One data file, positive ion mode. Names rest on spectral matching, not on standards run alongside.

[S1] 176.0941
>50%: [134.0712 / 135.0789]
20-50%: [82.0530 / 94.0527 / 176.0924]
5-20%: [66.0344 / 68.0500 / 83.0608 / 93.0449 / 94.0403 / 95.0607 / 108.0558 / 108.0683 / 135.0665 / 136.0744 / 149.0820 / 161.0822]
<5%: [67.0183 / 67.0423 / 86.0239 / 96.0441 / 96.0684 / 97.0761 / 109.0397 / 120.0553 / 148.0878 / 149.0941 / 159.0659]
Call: The ion is C8H10N5+. Retention 7.3 min.
Peak formulas, by exact mass: 66.0344 C4H4N+; 68.0500 C4H6N+; 83.0608 C4H7N2+ (C4H3N3 lost); 93.0449 C5H5N2+ (C3H5N3 lost); 94.0403 C4H4N3+ (C4H6N2 lost); 94.0527 C5H6N2+•; 95.0607 C5H7N2+ (C3H3N3 lost); 108.0558 C5H6N3+ (C3H4N2 lost); 134.0712 C7H8N3+ (CH2N2 lost); 135.0665 C6H7N4+ (C2H3N lost); 135.0789 C7H9N3+•; 149.0820 C7H9N4+ (HCN lost); 176.0924 precursor

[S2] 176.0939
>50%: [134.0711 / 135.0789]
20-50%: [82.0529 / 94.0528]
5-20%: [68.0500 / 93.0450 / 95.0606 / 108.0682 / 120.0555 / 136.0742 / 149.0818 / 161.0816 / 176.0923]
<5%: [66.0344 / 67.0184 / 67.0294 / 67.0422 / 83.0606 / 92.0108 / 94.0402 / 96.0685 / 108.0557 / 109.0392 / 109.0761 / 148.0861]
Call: The ion is C8H10N5+. Retention 7.3 min.
Peak formulas, by exact mass: 66.0344 C4H4N+; 68.0500 C4H6N+; 93.0450 C5H5N2+ (C3H5N3 lost); 94.0402 C4H4N3+ (C4H6N2 lost); 94.0528 C5H6N2+•; 95.0606 C5H7N2+ (C3H3N3 lost); 120.0555 C6H6N3+ (C2H4N2 lost); 134.0711 C7H8N3+ (CH2N2 lost); 135.0789 C7H9N3+•; 149.0818 C7H9N4+ (HCN lost); 176.0923 precursor

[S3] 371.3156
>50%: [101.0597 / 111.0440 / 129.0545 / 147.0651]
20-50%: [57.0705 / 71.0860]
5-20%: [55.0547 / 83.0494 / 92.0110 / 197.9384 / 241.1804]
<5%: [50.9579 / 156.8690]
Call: Di(2-ethylhexyl) adipate, C22H42O4, [M+H]+, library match (level 2). SMILES CCCCC(CC)COC(=O)CCCCC(=O)OCC(CC)CCCC. Compound class: Lipids and lipid-like molecules > Fatty Acyls. Retention 6.8 min.
Peak formulas, by exact mass: 55.0547 C4H7+; 57.0705 C4H9+ (*CCCC); 71.0860 C5H11+; 83.0494 C5H7O+; 101.0597 C5H9O2+; 111.0440 C6H7O2+; 129.0545 C6H9O3+; 147.0651 C6H11O4+

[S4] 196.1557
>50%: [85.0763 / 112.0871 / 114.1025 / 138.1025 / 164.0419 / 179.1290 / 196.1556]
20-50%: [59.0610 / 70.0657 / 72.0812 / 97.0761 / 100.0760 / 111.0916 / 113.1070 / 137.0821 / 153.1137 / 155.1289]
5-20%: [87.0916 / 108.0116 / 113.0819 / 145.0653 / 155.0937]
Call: The ion is C9H18N5+. Retention 7.2 min.
Peak formulas, by exact mass: 59.0610 C2H7N2+; 70.0657 C4H8N+; 72.0812 C4H10N+; 85.0763 C4H9N2+; 87.0916 C4H11N2+; 97.0761 C5H9N2+ (C4H9N3 lost); 111.0916 C6H11N2+ (C3H7N3 lost); 112.0871 C5H10N3+ (C4H8N2 lost); 113.0819 C4H9N4+ (C5H9N lost); 113.1070 C6H13N2+ (C3H5N3 lost); 114.1025 C5H12N3+ (C4H6N2 lost); 137.0821 C6H9N4+ (C3H9N lost); 138.1025 C7H12N3+ (C2H6N2 lost); 153.1137 C7H13N4+ (C2H5N lost); 155.1289 C7H15N4+ (C2H3N lost); 179.1290 C9H15N4+ (NH3 lost); 196.1556 precursor

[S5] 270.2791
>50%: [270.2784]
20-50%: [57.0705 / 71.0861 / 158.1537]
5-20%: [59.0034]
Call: Likely formula C17H35NO ([M+H]+, ion C17H36NO+). Retention 5.8 min.
Peak formulas, by exact mass: 57.0705 C4H9+; 71.0861 C5H11+; 158.1537 C9H20NO+; 270.2784 precursor
Ranked candidates for C17H35NO [M+H]+: N,N-bis(2-ethylhexyl)formamide, CCCCC(CC)CN(C=O)CC(CC)CCCC: 28%; N,N-dioctylformamide, CCCCCCCCN(C=O)CCCCCCCC: 6%; N-octylnonanamide, CCCCCCCCNC(=O)CCCCCCCC: 4%; something else: 62%

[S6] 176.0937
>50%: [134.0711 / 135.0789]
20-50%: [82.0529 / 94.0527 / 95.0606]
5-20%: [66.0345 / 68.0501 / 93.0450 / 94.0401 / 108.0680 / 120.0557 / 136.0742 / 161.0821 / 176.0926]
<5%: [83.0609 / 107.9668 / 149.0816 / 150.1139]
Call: The ion is C8H10N5+. Retention 7.2 min.
Peak formulas, by exact mass: 66.0345 C4H4N+; 68.0501 C4H6N+; 93.0450 C5H5N2+ (C3H5N3 lost); 94.0401 C4H4N3+ (C4H6N2 lost); 94.0527 C5H6N2+•; 95.0606 C5H7N2+ (C3H3N3 lost); 120.0557 C6H6N3+ (C2H4N2 lost); 134.0711 C7H8N3+ (CH2N2 lost); 135.0789 C7H9N3+•; 176.0926 precursor

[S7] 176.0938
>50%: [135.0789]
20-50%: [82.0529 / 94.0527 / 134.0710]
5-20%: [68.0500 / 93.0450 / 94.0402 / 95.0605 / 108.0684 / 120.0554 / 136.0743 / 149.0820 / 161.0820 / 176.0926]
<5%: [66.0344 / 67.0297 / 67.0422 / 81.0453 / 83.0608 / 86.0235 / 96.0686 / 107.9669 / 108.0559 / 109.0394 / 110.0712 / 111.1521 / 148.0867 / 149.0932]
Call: The ion is C8H10N5+. Retention 7.2 min.
Peak formulas, by exact mass: 66.0344 C4H4N+; 68.0500 C4H6N+; 83.0608 C4H7N2+ (C4H3N3 lost); 93.0450 C5H5N2+ (C3H5N3 lost); 94.0402 C4H4N3+ (C4H6N2 lost); 94.0527 C5H6N2+•; 95.0605 C5H7N2+ (C3H3N3 lost); 120.0554 C6H6N3+ (C2H4N2 lost); 134.0710 C7H8N3+ (CH2N2 lost); 135.0789 C7H9N3+•; 149.0820 C7H9N4+ (HCN lost); 176.0926 precursor

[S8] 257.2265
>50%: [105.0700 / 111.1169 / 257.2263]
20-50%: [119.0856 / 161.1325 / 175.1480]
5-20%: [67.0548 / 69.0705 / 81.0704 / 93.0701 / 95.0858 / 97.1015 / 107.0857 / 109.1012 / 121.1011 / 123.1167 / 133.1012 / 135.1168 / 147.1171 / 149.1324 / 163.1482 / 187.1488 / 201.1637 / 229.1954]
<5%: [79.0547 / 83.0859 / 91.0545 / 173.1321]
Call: The ion is C19H29+. Retention 5.7 min.
Peak formulas, by exact mass: 67.0548 C5H7+; 69.0705 C5H9+; 79.0547 C6H7+; 81.0704 C6H9+; 83.0859 C6H11+; 91.0545 C7H7+; 93.0701 C7H9+; 95.0858 C7H11+; 97.1015 C7H13+; 105.0700 C8H9+; 107.0857 C8H11+; 109.1012 C8H13+; 111.1169 C8H15+; 119.0856 C9H11+; 121.1011 C9H13+; 123.1167 C9H15+; 133.1012 C10H13+; 135.1168 C10H15+; 147.1171 C11H15+; 149.1324 C11H17+; 161.1325 C12H17+ (C7H12 lost); 163.1482 C12H19+ (C7H10 lost); 173.1321 C13H17+ (C6H12 lost); 175.1480 C13H19+ (C6H10 lost); 187.1488 C14H19+ (C5H10 lost); 201.1637 C15H21+ (C4H8 lost); 229.1954 C17H25+ (C2H4 lost); 257.2263 precursor

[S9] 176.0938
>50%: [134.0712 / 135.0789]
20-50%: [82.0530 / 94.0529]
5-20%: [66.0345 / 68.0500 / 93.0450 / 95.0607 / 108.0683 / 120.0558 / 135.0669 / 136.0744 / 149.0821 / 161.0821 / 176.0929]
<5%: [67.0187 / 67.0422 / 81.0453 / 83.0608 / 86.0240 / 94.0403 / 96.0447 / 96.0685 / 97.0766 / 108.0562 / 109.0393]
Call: The ion is C8H10N5+. Retention 7.4 min.
Peak formulas, by exact mass: 66.0345 C4H4N+; 68.0500 C4H6N+; 83.0608 C4H7N2+ (C4H3N3 lost); 93.0450 C5H5N2+ (C3H5N3 lost); 94.0403 C4H4N3+ (C4H6N2 lost); 94.0529 C5H6N2+•; 95.0607 C5H7N2+ (C3H3N3 lost); 108.0683 C6H8N2+•; 120.0558 C6H6N3+ (C2H4N2 lost); 134.0712 C7H8N3+ (CH2N2 lost); 135.0669 C6H7N4+ (C2H3N lost); 135.0789 C7H9N3+•; 149.0821 C7H9N4+ (HCN lost); 176.0929 precursor

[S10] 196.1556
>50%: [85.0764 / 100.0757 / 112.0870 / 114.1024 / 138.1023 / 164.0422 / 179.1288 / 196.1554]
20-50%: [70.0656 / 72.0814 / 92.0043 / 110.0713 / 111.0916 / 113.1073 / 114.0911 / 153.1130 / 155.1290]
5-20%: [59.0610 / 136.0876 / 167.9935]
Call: The ion is C9H18N5+. Retention 6.9 min.
Peak formulas, by exact mass: 59.0610 C2H7N2+; 70.0656 C4H8N+; 72.0814 C4H10N+; 85.0764 C4H9N2+; 110.0713 C5H8N3+ (C4H10N2 lost); 111.0916 C6H11N2+ (C3H7N3 lost); 112.0870 C5H10N3+ (C4H8N2 lost); 113.1073 C6H13N2+ (C3H5N3 lost); 114.1024 C5H12N3+ (C4H6N2 lost); 136.0876 C7H10N3+ (C2H8N2 lost); 138.1023 C7H12N3+ (C2H6N2 lost); 153.1130 C7H13N4+ (C2H5N lost); 155.1290 C7H15N4+ (C2H3N lost); 179.1288 C9H15N4+ (NH3 lost); 196.1554 precursor

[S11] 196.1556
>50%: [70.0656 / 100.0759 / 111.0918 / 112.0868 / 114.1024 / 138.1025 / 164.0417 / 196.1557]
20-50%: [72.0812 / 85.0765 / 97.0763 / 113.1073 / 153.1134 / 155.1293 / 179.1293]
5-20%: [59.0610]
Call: The ion is C9H18N5+. Retention 7.1 min.
Peak formulas, by exact mass: 59.0610 C2H7N2+; 70.0656 C4H8N+; 72.0812 C4H10N+; 85.0765 C4H9N2+; 97.0763 C5H9N2+ (C4H9N3 lost); 111.0918 C6H11N2+ (C3H7N3 lost); 112.0868 C5H10N3+ (C4H8N2 lost); 113.1073 C6H13N2+ (C3H5N3 lost); 114.1024 C5H12N3+ (C4H6N2 lost); 138.1025 C7H12N3+ (C2H6N2 lost); 153.1134 C7H13N4+ (C2H5N lost); 155.1293 C7H15N4+ (C2H3N lost); 179.1293 C9H15N4+ (NH3 lost); 196.1557 precursor

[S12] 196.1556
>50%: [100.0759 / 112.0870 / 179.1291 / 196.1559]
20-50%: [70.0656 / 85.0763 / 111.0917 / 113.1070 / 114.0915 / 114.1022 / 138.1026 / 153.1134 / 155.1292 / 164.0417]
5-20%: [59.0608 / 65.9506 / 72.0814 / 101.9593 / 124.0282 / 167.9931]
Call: The ion is C9H18N5+. Retention 6.9 min.
Peak formulas, by exact mass: 59.0608 C2H7N2+; 70.0656 C4H8N+; 72.0814 C4H10N+; 85.0763 C4H9N2+; 111.0917 C6H11N2+ (C3H7N3 lost); 112.0870 C5H10N3+ (C4H8N2 lost); 113.1070 C6H13N2+ (C3H5N3 lost); 114.1022 C5H12N3+ (C4H6N2 lost); 138.1026 C7H12N3+ (C2H6N2 lost); 153.1134 C7H13N4+ (C2H5N lost); 155.1292 C7H15N4+ (C2H3N lost); 179.1291 C9H15N4+ (NH3 lost); 196.1559 precursor

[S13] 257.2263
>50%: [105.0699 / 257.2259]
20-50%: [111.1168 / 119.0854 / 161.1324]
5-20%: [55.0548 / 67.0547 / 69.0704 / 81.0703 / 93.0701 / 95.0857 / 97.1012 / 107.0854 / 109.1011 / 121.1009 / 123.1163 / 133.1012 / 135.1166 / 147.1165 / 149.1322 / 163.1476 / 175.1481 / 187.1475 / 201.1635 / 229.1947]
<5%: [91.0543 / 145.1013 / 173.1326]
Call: The ion is C19H29+. Retention 5.8 min.
Peak formulas, by exact mass: 55.0548 C4H7+; 67.0547 C5H7+; 69.0704 C5H9+; 81.0703 C6H9+; 91.0543 C7H7+; 93.0701 C7H9+; 95.0857 C7H11+; 97.1012 C7H13+; 105.0699 C8H9+; 107.0854 C8H11+; 109.1011 C8H13+; 111.1168 C8H15+; 119.0854 C9H11+; 121.1009 C9H13+; 123.1163 C9H15+; 133.1012 C10H13+; 135.1166 C10H15+; 145.1013 C11H13+; 147.1165 C11H15+; 149.1322 C11H17+; 161.1324 C12H17+ (C7H12 lost); 163.1476 C12H19+ (C7H10 lost); 173.1326 C13H17+ (C6H12 lost); 175.1481 C13H19+ (C6H10 lost); 187.1475 C14H19+ (C5H10 lost); 201.1635 C15H21+ (C4H8 lost); 229.1947 C17H25+ (C2H4 lost); 257.2259 precursor

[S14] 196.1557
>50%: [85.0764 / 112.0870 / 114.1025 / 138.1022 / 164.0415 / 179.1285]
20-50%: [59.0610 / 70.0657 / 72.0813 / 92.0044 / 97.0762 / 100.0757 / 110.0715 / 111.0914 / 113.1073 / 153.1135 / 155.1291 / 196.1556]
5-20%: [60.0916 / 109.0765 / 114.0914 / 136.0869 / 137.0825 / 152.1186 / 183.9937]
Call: The ion is C9H18N5+. Retention 7.1 min.
Peak formulas, by exact mass: 59.0610 C2H7N2+; 70.0657 C4H8N+; 72.0813 C4H10N+; 85.0764 C4H9N2+; 97.0762 C5H9N2+ (C4H9N3 lost); 109.0765 C6H9N2+ (C3H9N3 lost); 110.0715 C5H8N3+ (C4H10N2 lost); 111.0914 C6H11N2+ (C3H7N3 lost); 112.0870 C5H10N3+ (C4H8N2 lost); 113.1073 C6H13N2+ (C3H5N3 lost); 114.1025 C5H12N3+ (C4H6N2 lost); 136.0869 C7H10N3+ (C2H8N2 lost); 137.0825 C6H9N4+ (C3H9N lost); 138.1022 C7H12N3+ (C2H6N2 lost); 152.1186 C8H14N3+ (CH4N2 lost); 153.1135 C7H13N4+ (C2H5N lost); 155.1291 C7H15N4+ (C2H3N lost); 179.1285 C9H15N4+ (NH3 lost); 196.1556 precursor

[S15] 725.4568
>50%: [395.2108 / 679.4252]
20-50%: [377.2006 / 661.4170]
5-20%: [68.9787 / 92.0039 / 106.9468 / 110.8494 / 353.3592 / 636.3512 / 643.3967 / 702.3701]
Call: Unknown. Retention 5.7 min.

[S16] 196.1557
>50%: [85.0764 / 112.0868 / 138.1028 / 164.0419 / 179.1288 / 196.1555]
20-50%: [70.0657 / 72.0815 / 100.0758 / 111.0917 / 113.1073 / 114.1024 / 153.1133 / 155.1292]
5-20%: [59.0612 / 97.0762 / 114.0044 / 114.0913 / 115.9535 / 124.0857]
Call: The ion is C9H18N5+. Retention 7.1 min.
Peak formulas, by exact mass: 59.0612 C2H7N2+; 70.0657 C4H8N+; 72.0815 C4H10N+; 85.0764 C4H9N2+; 97.0762 C5H9N2+ (C4H9N3 lost); 111.0917 C6H11N2+ (C3H7N3 lost); 112.0868 C5H10N3+ (C4H8N2 lost); 113.1073 C6H13N2+ (C3H5N3 lost); 114.1024 C5H12N3+ (C4H6N2 lost); 138.1028 C7H12N3+ (C2H6N2 lost); 153.1133 C7H13N4+ (C2H5N lost); 155.1292 C7H15N4+ (C2H3N lost); 179.1288 C9H15N4+ (NH3 lost); 196.1555 precursor

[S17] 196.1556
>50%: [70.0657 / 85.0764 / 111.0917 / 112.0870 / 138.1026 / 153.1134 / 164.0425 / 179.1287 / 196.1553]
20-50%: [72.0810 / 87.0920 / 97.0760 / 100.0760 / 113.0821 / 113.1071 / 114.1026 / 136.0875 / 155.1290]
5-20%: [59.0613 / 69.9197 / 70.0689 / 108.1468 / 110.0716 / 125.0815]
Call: The ion is C9H18N5+. Retention 7.2 min.
Peak formulas, by exact mass: 59.0613 C2H7N2+; 70.0657 C4H8N+; 72.0810 C4H10N+; 85.0764 C4H9N2+; 87.0920 C4H11N2+; 97.0760 C5H9N2+ (C4H9N3 lost); 110.0716 C5H8N3+ (C4H10N2 lost); 111.0917 C6H11N2+ (C3H7N3 lost); 112.0870 C5H10N3+ (C4H8N2 lost); 113.0821 C4H9N4+ (C5H9N lost); 113.1071 C6H13N2+ (C3H5N3 lost); 114.1026 C5H12N3+ (C4H6N2 lost); 125.0815 C5H9N4+ (C4H9N lost); 136.0875 C7H10N3+ (C2H8N2 lost); 138.1026 C7H12N3+ (C2H6N2 lost); 153.1134 C7H13N4+ (C2H5N lost); 155.1290 C7H15N4+ (C2H3N lost); 179.1287 C9H15N4+ (NH3 lost); 196.1553 precursor

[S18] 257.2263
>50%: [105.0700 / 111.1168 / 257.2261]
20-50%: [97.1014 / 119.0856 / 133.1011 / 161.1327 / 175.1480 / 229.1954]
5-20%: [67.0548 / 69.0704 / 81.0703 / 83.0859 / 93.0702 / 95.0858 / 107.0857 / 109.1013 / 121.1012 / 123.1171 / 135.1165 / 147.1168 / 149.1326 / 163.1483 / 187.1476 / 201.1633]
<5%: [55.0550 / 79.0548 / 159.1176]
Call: The ion is C19H29+. Retention 5.6 min.
Peak formulas, by exact mass: 55.0550 C4H7+; 67.0548 C5H7+; 69.0704 C5H9+; 79.0548 C6H7+; 81.0703 C6H9+; 83.0859 C6H11+; 93.0702 C7H9+; 95.0858 C7H11+; 97.1014 C7H13+; 105.0700 C8H9+; 107.0857 C8H11+; 109.1013 C8H13+; 111.1168 C8H15+; 119.0856 C9H11+; 121.1012 C9H13+; 123.1171 C9H15+; 133.1011 C10H13+; 135.1165 C10H15+; 147.1168 C11H15+; 149.1326 C11H17+; 159.1176 C12H15+ (C7H14 lost); 161.1327 C12H17+ (C7H12 lost); 163.1483 C12H19+ (C7H10 lost); 175.1480 C13H19+ (C6H10 lost); 187.1476 C14H19+ (C5H10 lost); 201.1633 C15H21+ (C4H8 lost); 229.1954 C17H25+ (C2H4 lost); 257.2261 precursor

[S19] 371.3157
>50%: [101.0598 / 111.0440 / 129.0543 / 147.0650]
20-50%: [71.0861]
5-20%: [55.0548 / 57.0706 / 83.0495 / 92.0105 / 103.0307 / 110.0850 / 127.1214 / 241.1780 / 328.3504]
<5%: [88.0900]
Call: [M+H]+ of Di(2-ethylhexyl) adipate (C22H42O4); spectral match. CCCCC(CC)COC(=O)CCCCC(=O)OCC(CC)CCCC. Retention 6.8 min.
Peak formulas, by exact mass: 55.0548 C4H7+; 57.0706 C4H9+ (*CCCC); 71.0861 C5H11+; 83.0495 C5H7O+; 101.0598 C5H9O2+; 111.0440 C6H7O2+; 129.0543 C6H9O3+; 147.0650 C6H11O4+

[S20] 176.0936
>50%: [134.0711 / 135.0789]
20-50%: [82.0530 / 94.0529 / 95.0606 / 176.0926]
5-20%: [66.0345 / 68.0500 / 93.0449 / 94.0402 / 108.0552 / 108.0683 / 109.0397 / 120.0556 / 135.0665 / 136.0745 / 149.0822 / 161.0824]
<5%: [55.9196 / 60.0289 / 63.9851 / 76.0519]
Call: The ion is C8H10N5+. Retention 7.1 min.
Peak formulas, by exact mass: 66.0345 C4H4N+; 68.0500 C4H6N+; 93.0449 C5H5N2+ (C3H5N3 lost); 94.0402 C4H4N3+ (C4H6N2 lost); 94.0529 C5H6N2+•; 95.0606 C5H7N2+ (C3H3N3 lost); 108.0552 C5H6N3+ (C3H4N2 lost); 108.0683 C6H8N2+•; 120.0556 C6H6N3+ (C2H4N2 lost); 134.0711 C7H8N3+ (CH2N2 lost); 135.0665 C6H7N4+ (C2H3N lost); 135.0789 C7H9N3+•; 149.0822 C7H9N4+ (HCN lost); 176.0926 precursor

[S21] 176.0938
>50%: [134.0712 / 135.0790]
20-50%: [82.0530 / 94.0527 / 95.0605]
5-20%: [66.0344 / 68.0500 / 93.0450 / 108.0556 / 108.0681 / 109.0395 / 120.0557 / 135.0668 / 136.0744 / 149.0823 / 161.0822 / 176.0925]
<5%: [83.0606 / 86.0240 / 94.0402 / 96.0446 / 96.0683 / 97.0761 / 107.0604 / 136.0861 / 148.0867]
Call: The ion is C8H10N5+. Retention 7.3 min.
Peak formulas, by exact mass: 66.0344 C4H4N+; 68.0500 C4H6N+; 83.0606 C4H7N2+ (C4H3N3 lost); 93.0450 C5H5N2+ (C3H5N3 lost); 94.0402 C4H4N3+ (C4H6N2 lost); 94.0527 C5H6N2+•; 95.0605 C5H7N2+ (C3H3N3 lost); 108.0556 C5H6N3+ (C3H4N2 lost); 108.0681 C6H8N2+•; 120.0557 C6H6N3+ (C2H4N2 lost); 134.0712 C7H8N3+ (CH2N2 lost); 135.0668 C6H7N4+ (C2H3N lost); 135.0790 C7H9N3+•; 149.0823 C7H9N4+ (HCN lost); 176.0925 precursor

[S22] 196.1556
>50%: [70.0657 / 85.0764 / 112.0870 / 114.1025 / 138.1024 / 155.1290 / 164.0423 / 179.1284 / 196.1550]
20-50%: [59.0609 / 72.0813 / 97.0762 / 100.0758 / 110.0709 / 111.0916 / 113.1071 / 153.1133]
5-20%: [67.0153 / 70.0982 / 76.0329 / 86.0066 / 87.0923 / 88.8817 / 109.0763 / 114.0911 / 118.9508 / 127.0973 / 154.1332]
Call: The ion is C9H18N5+. Retention 7.0 min.
Peak formulas, by exact mass: 59.0609 C2H7N2+; 70.0657 C4H8N+; 72.0813 C4H10N+; 85.0764 C4H9N2+; 87.0923 C4H11N2+; 97.0762 C5H9N2+ (C4H9N3 lost); 109.0763 C6H9N2+ (C3H9N3 lost); 110.0709 C5H8N3+ (C4H10N2 lost); 111.0916 C6H11N2+ (C3H7N3 lost); 112.0870 C5H10N3+ (C4H8N2 lost); 113.1071 C6H13N2+ (C3H5N3 lost); 114.1025 C5H12N3+ (C4H6N2 lost); 127.0973 C5H11N4+ (C4H7N lost); 138.1024 C7H12N3+ (C2H6N2 lost); 153.1133 C7H13N4+ (C2H5N lost); 154.1332 C8H16N3+ (CH2N2 lost); 155.1290 C7H15N4+ (C2H3N lost); 179.1284 C9H15N4+ (NH3 lost); 196.1550 precursor

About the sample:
Acquired on: LTQ Orbitrap
Preparation in this study: Pure compounds analysed by LC-MS/MS on an LTQ Orbitrap in positive ion mode.
Study design: A set of pure natural compounds isolated from various plant species by a company, run as standards for MS/MS spectral library building. No experimental comparison is designed.
Sample metadata: run type: standard; method: LTQ Orbitrap, positive mode; material: pure plant-isolated natural compound
Title: MSMS-Chooser-[PF078-Stds-01]
Accession: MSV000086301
